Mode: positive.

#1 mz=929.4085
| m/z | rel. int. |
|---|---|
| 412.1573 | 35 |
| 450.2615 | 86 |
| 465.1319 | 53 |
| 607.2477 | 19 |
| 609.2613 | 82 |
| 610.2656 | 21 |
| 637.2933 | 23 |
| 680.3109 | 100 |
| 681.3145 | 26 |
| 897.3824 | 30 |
Unknown. Retention time: 8.5 min.

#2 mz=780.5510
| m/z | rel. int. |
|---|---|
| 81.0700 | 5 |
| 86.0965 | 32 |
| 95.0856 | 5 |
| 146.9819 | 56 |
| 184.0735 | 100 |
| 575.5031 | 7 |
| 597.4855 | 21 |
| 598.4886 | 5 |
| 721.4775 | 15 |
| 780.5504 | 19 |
The ion is C42H80NNaO8P+. Class: Glycerophospholipids. Retention time: 8.6 min.
Peak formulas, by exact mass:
  81.0700 = C6H9+
  86.0965 = C5H12N+
  95.0856 = C7H11+
  146.9819 = C2H5NaO4P+
  721.4775 = C39H71NaO8P+
  780.5504 = precursor

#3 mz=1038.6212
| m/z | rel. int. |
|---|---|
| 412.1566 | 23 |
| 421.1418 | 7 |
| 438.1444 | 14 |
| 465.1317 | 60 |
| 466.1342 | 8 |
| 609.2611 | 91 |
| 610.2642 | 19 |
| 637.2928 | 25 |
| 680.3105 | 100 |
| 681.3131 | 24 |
Unknown. Retention time: 8.6 min.

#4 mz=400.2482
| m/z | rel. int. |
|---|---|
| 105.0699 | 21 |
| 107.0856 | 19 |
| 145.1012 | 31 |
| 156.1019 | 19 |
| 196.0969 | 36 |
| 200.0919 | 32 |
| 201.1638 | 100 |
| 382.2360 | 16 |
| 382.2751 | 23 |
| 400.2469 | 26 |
C24H34NO4+; most likely C24H33NO4 as [M+H]+. No structure assigned. Retention time: 8.6 min.
Peak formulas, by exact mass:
  105.0699 = C8H9+
  107.0856 = C8H11+
  145.1012 = C11H13+
  156.1019 = C8H14NO2+
  196.0969 = C10H14NO3+
  200.0919 = C9H14NO4+
  201.1638 = C15H21+
  400.2469 = precursor
Possible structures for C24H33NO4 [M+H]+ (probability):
  0.17 CC=CC=CC1C=CC2CC(C)CCC2C1(C)C(=O)C1C(=O)NC(C(C)O)C1=O
  0.07 CC=CC=CC1C=CC2CC(C)CCC2C1(C)C(=O)C1=C(O)C(CO)N(C)C1=O (in silico)
  0.76 not listed

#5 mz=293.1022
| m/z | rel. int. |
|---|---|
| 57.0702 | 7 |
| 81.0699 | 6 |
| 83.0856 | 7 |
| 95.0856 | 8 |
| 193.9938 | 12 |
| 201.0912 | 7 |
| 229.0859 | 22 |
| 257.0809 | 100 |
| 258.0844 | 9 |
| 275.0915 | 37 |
[M+H]+ of C15H16O6. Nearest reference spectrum Altenuene, COc1cc(O)c2c(c1)C1=CC(O)C(O)CC1(C)OC2=O; the fit is partial, so an isomer is as likely. (Organoheterocyclic compounds / Benzopyrans). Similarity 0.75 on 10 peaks. Retention time: 8.6 min.
Peak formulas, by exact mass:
  201.0912 = C13H13O2+
  229.0859 = C14H13O3+
  257.0809 = C15H13O4+
  275.0915 = C15H15O5+

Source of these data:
MS platform: Q Exactive
Sample metadata: run type: standard; method: C18 reverse phase, positive ESI, Q Exactive; material: altertoxin II; extract: ethyl acetate
Dataset: Chemical and Genetic Fungal Diversity
